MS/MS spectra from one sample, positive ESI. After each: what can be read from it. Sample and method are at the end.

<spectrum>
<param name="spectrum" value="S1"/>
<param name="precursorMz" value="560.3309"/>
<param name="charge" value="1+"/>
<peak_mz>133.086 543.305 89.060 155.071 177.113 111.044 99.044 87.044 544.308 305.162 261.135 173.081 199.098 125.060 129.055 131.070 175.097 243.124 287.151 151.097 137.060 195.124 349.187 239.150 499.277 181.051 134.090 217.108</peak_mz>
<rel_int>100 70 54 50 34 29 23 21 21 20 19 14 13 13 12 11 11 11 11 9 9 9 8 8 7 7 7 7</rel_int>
<label>"C6H13O3+" "" "C4H9O2+" "C8H11O3+" "C8H17O4+" "C6H7O2+" "C5H7O2+" "C4H7O2+" "" "" "" "C8H13O4+" "" "C7H9O2+" "C6H9O3+" "C6H11O3+" "C8H15O4+" "" "" "C6H15O4+" "C8H9O2+" "" "" "" "C22H43O12+ (loss of C2H7NO)" "C9H9O4+" "" "C10H17O5+"</label>
</spectrum>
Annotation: Ion C24H50NO13+, likely [M+NH4]+ of C24H46O13; structure open. Estimated probability 0.98. Retention 3.1 min.

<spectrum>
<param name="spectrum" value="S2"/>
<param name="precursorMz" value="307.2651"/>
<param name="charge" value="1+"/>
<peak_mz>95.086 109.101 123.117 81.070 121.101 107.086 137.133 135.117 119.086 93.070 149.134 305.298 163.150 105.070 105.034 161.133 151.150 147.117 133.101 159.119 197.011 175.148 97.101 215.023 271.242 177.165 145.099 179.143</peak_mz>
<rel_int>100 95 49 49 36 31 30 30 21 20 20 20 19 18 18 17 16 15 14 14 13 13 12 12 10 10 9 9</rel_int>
<label>"C7H11+" "C8H13+" "C9H15+" "C6H9+" "C9H13+" "C8H11+" "C10H17+" "C10H15+" "C9H11+" "C7H9+" "" "" "" "C8H9+" "C7H5O+" "C12H17+" "" "C11H15+" "C10H13+" "" "" "C13H19+" "C7H13+" "" "C20H31+ (loss of 2 H2O)" "C13H21+" "" "C12H19O+"</label>
</spectrum>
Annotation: Composition C20H35O2+; not identified further. Estimated probability 1.00. Retention 6.8 min.

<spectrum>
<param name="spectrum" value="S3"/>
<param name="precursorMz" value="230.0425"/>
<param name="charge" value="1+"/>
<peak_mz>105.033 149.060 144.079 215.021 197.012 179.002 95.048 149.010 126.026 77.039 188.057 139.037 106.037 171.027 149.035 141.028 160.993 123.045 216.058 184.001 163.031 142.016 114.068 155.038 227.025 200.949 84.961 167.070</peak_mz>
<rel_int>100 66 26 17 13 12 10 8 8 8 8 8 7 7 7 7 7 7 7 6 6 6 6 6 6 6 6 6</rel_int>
<label>"C7H5O+" "C9H9O2+ (loss of CNNaO2)" "" "" "" "" "C6H7O+" "" "" "C6H5+" "" "" "" "" "" "" "" "C7H7O2+" "" "" "" "" "" "" "" "" "" ""</label>
</spectrum>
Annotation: Ion C10H9NNaO4+, likely [M+Na]+ of C10H9NO4; structure open. Likely class: Indoles and derivatives. This ion alone may not settle the call. Estimated probability 0.92. Retention 1.7 min.

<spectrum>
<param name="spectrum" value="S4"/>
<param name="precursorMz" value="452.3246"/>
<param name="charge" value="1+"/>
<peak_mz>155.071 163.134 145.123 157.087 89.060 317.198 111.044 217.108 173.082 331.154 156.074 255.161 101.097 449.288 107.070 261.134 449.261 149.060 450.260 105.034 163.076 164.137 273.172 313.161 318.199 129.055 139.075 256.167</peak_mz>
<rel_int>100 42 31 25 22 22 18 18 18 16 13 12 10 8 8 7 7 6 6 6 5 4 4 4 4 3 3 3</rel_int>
<label>"C8H11O3+" "" "C8H17O2+" "C8H13O3+" "C4H9O2+" "" "C6H7O2+" "C10H17O5+" "C8H13O4+" "" "" "" "C6H13O+" "" "C4H11O3+" "" "" "C9H9O2+" "" "C7H5O+" "C10H11O2+" "" "" "" "" "" "" ""</label>
</spectrum>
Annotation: Composition C22H46NO8+; not identified further. Estimated probability 1.00. Retention 6.7 min.

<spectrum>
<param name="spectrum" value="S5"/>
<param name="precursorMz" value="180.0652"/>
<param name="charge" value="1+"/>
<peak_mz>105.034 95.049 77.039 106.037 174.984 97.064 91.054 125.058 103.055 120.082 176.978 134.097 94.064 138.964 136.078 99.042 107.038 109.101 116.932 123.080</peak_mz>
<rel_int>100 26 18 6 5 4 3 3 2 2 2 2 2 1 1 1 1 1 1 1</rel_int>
<label>"C7H5O+ (loss of C2H5NO2)" "C6H7O+ (loss of C3H3NO2)" "C6H5+" "" "" "" "" "" "" "" "" "" "" "" "" "" "" "" "" ""</label>
</spectrum>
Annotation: Composition C9H10NO3+; not identified further. Likely class: Benzene and substituted derivatives. Estimated probability 1.00. Retention 1.5 min.

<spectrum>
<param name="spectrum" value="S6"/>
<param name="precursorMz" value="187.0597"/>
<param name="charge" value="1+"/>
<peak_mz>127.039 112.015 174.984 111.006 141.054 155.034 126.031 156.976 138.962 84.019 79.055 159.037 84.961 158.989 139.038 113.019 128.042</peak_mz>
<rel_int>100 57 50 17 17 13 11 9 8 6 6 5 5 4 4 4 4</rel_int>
<label>"C6H7O3+ (loss of C2H4O2)" "" "" "C5H3O3+ (loss of C3H8O2)" "C7H9O3+ (loss of CH2O2)" "C7H7O4+ (loss of CH4O)" "" "" "" "" "C6H7+" "" "" "" "C7H7O3+ (loss of CH4O2)" "" ""</label>
</spectrum>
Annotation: Ion C8H11O5+, likely [M+H]+ of C8H10O5; structure open. Estimated probability 0.95. Retention 1.8 min.
Chance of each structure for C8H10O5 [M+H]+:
9% COC1=CC(=O)C(OC)(OC)C1=O (in silico)
3% COC1=CC(=O)C(O)C(OC)C1=O (in silico)
88% none of these

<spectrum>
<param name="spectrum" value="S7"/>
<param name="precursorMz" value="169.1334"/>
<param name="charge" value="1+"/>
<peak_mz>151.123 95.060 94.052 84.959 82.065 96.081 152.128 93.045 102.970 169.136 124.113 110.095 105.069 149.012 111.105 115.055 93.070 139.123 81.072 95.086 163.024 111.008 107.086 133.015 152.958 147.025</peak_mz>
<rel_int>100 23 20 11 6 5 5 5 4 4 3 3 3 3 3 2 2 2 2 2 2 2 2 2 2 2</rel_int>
<label>"C9H15N2+ (loss of H2O)" "C5H7N2+ (loss of C4H10O)" "" "" "C5H8N+ (loss of C4H9NO)" "C6H10N+ (loss of C3H7NO)" "" "" "" "" "" "" "" "" "" "" "" "" "" "" "" "" "" "" "" ""</label>
</spectrum>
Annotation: Composition C9H17N2O+; not identified further. Estimated probability 0.99. Retention 2.7 min.

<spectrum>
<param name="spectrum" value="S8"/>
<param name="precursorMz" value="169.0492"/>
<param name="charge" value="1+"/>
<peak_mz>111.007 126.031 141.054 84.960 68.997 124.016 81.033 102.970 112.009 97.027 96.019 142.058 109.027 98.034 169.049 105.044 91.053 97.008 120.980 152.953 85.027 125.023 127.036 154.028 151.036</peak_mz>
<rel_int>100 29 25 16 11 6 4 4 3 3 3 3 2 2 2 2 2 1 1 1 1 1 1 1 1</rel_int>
<label>"C5H3O3+ (loss of C3H6O)" "" "C7H9O3+ (loss of CO)" "" "C3HO2+" "" "" "" "" "" "" "" "" "" "precursor" "" "" "" "" "" "" "" "" "" ""</label>
</spectrum>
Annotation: Composition C8H9O4+; not identified further. Likely class: Organooxygen compounds. Estimated probability 1.00. Retention 1.7 min.

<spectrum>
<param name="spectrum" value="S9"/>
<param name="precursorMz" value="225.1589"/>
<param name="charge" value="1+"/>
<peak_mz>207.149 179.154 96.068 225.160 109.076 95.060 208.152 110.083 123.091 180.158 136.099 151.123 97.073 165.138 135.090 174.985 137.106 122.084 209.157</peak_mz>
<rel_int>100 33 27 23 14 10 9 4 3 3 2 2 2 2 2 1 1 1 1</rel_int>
<label>"C12H19N2O+ (loss of H2O)" "C11H19N2+ (loss of CH2O2)" "" "precursor" "C6H9N2+" "C5H7N2+" "" "" "" "" "" "" "" "" "" "" "" "" ""</label>
</spectrum>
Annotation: Composition C12H21N2O2+; not identified further. Likely class: Fatty Acyls. Estimated probability 1.00. Retention 2.7 min.

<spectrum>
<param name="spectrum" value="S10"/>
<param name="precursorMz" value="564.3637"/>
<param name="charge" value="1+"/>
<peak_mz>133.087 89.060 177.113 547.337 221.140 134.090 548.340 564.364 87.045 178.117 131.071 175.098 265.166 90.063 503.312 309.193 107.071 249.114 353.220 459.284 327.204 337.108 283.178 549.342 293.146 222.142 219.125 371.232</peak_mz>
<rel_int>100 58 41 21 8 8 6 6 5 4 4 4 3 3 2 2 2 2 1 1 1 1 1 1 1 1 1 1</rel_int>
<label>"C6H13O3+" "C4H9O2+" "" "" "" "" "" "precursor" "C4H7O2+" "" "C6H11O3+" "C8H15O4+" "" "" "" "" "" "" "" "" "" "" "" "" "" "" "" ""</label>
</spectrum>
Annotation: Composition C24H54NO13+; not identified further. Likely class: Organooxygen compounds. Estimated probability 1.00. Retention 3.3 min.

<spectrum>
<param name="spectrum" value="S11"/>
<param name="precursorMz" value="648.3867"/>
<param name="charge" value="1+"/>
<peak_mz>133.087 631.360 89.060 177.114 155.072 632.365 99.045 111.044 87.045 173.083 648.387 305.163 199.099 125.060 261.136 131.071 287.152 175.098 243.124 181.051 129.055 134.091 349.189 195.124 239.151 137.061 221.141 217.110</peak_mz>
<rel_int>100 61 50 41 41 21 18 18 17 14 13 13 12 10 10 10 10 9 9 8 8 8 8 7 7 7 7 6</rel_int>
<label>"C6H13O3+" "" "C4H9O2+" "" "" "" "C5H7O2+" "C6H7O2+" "C4H7O2+" "" "" "" "" "C7H9O2+" "" "C6H11O3+" "" "" "" "" "C6H9O3+" "" "" "" "" "C8H9O2+" "" ""</label>
</spectrum>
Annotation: Composition C28H58NO15+; not identified further. Estimated probability 0.96. Retention 3.3 min.

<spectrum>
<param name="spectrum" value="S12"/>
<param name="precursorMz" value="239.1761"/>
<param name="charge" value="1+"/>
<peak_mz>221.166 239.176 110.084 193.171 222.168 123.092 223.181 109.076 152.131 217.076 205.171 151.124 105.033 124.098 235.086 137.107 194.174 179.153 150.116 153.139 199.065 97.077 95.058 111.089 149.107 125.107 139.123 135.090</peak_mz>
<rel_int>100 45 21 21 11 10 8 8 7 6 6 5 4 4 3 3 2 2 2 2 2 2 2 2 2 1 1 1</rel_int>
<label>"C13H21N2O+ (loss of H2O)" "precursor" "" "C12H21N2+ (loss of CH2O2)" "" "C7H11N2+" "" "C6H9N2+" "" "" "" "" "" "" "" "" "" "" "" "" "" "" "" "" "" "" "" ""</label>
</spectrum>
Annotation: Ion C13H23N2O2+, likely [M+H]+ of C13H22N2O2; structure open. Estimated probability 0.95. Retention 3.1 min.

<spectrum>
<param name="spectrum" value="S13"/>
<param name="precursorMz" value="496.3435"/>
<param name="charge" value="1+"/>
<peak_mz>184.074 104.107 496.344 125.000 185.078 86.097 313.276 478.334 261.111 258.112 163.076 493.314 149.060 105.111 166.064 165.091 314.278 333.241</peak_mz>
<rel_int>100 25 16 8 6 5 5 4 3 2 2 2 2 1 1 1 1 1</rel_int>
<label>"" "C5H14NO+" "" "C2H6O4P+" "" "C5H12N+" "" "" "" "" "" "" "" "" "C12H8N+" "" "" ""</label>
</spectrum>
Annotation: C24H50NO7P, seen as [M+H]+: LPC 16:0. Branching and the place of the chain on the backbone are not determined. (lysophosphatidylcholine). Retention 6.5 min.

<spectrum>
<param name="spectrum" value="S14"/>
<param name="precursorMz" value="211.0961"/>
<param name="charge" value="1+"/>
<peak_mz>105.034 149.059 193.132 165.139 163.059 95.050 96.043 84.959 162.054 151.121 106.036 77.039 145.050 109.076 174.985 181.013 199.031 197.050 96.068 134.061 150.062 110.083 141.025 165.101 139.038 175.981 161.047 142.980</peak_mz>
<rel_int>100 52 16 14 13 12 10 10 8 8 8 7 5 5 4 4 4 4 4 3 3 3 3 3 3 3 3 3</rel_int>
<label>"C7H5O+" "C9H9O2+ (loss of C2H6O2)" "" "" "" "C6H7O+" "" "" "" "" "" "C6H5+" "C6H9O4+ (loss of C5H6)" "" "" "" "" "" "" "" "" "" "" "" "" "" "" ""</label>
</spectrum>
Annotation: Ion C11H15O4+, likely [M+H]+ of C11H14O4; structure open. Likely class: Benzene and substituted derivatives. Estimated probability 0.91. Retention 1.6 min.
Chance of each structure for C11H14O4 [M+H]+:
27% 2-(2-Hydroxyethoxy)ethyl benzoate, O=C(OCCOCCO)c1ccccc1
4% 2-(1-hydroxyethoxy)ethyl benzoate, CC(O)OCCOC(=O)c1ccccc1
3% 2-(methoxymethoxy)ethyl benzoate, COCOCCOC(=O)c1ccccc1
66% none of these

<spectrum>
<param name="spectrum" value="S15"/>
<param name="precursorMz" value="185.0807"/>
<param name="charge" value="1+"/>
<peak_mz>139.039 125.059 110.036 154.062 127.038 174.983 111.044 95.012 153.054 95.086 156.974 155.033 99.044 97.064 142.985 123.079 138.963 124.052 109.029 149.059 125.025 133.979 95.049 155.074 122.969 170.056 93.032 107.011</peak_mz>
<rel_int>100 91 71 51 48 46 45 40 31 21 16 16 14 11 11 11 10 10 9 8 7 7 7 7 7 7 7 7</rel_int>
<label>"C7H7O3+ (loss of C2H6O)" "C7H9O2+ (loss of C2H4O2)" "" "" "C6H7O3+ (loss of C3H6O)" "" "C6H7O2+ (loss of C3H6O2)" "C5H3O2+ (loss of C4H10O2)" "C8H9O3+ (loss of CH4O)" "C7H11+ (loss of C2H2O4)" "" "C7H7O4+ (loss of C2H6)" "C5H7O2+ (loss of C4H6O2)" "C6H9O+ (loss of C3H4O3)" "" "C8H11O+ (loss of CH2O3)" "" "" "C6H5O2+ (loss of C3H8O2)" "C9H9O2+ (loss of 2 H2O)" "" "" "C6H7O+ (loss of C3H6O3)" "" "" "" "C6H5O+ (loss of C3H8O3)" ""</label>
</spectrum>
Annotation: Composition C9H13O4+; not identified further. Likely class: Phenols. Estimated probability 1.00. Retention 2.2 min.

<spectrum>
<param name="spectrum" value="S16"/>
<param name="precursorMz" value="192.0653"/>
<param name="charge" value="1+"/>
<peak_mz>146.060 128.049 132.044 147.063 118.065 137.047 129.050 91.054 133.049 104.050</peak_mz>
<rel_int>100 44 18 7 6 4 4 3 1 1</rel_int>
<label>"C9H8NO+ (loss of CH2O2)" "C9H6N+ (loss of CH2O2 + H2O)" "C8H6NO+ (loss of C2H4O2)" "" "C8H8N+ (loss of C2H2O3)" "" "" "C7H7+" "" "C7H6N+ (loss of C3H4O3)"</label>
</spectrum>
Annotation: Neutral formula C10H9NO3 ([M+H]+); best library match (2-oxo-2,3-dihydro-1H-indol-3-yl)acetic acid, SMILES O=C(O)CC1C(O)=Nc2ccccc21. Alternative with the same formula: 2-oxo-1,2,3,4-tetrahydroquinoline-4-carboxylic acid (O=C1CC(C(=O)O)c2ccccc2N1). (Organoheterocyclic compounds / Indoles and derivatives). Retention 2.6 min.

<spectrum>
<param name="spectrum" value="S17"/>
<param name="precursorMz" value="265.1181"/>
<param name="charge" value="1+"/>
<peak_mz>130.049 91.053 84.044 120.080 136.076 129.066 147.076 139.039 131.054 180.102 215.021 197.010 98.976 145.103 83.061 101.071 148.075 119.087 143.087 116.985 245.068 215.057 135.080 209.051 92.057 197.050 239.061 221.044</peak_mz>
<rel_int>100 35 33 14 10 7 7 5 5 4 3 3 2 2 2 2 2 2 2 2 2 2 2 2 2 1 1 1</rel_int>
<label>"C5H8NO3+" "C7H7+" "C4H6NO+" "" "C8H10NO+" "C5H9N2O2+" "C5H11N2O3+" "" "" "" "" "" "" "" "C4H7N2+" "" "" "" "" "" "" "" "" "" "" "" "" ""</label>
</spectrum>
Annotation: C13H16N2O4, [M+H]+: Phenylacetylglutamine or an isomer (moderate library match). NC(=O)CCC(NC(=O)Cc1ccccc1)C(=O)O. (Organic acids and derivatives > Carboxylic acids and derivatives). Retention 1.7 min.

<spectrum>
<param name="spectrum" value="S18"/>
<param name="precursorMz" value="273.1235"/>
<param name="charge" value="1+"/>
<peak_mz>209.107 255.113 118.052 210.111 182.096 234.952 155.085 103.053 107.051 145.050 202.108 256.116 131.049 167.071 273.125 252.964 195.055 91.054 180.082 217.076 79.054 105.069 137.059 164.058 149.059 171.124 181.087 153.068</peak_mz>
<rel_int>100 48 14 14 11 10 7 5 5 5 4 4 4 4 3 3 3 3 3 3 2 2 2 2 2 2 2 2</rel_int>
<label>"C14H13N2+ (loss of CH2O2 + H2O)" "C15H15N2O2+ (loss of H2O)" "" "" "C13H12N+ (loss of C2H5NO3)" "" "C12H11+" "C8H7+" "" "" "" "" "" "" "precursor" "" "" "" "" "" "" "" "" "" "" "" "" ""</label>
</spectrum>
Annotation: Ion C15H17N2O3+, likely [M+H]+ of C15H16N2O3; structure open. Likely class: Carboxylic acids and derivatives. Estimated probability 0.98. Retention 2.7 min.

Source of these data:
Species: Homo sapiens
Acquired on: impact
Sample metadata: extract: methanol-water (1:1); method: C18 reverse phase, positive ESI, Bruker Maxis Impact; material: feces; clinical group: healthy
Study: SEED Grants - - Fecal
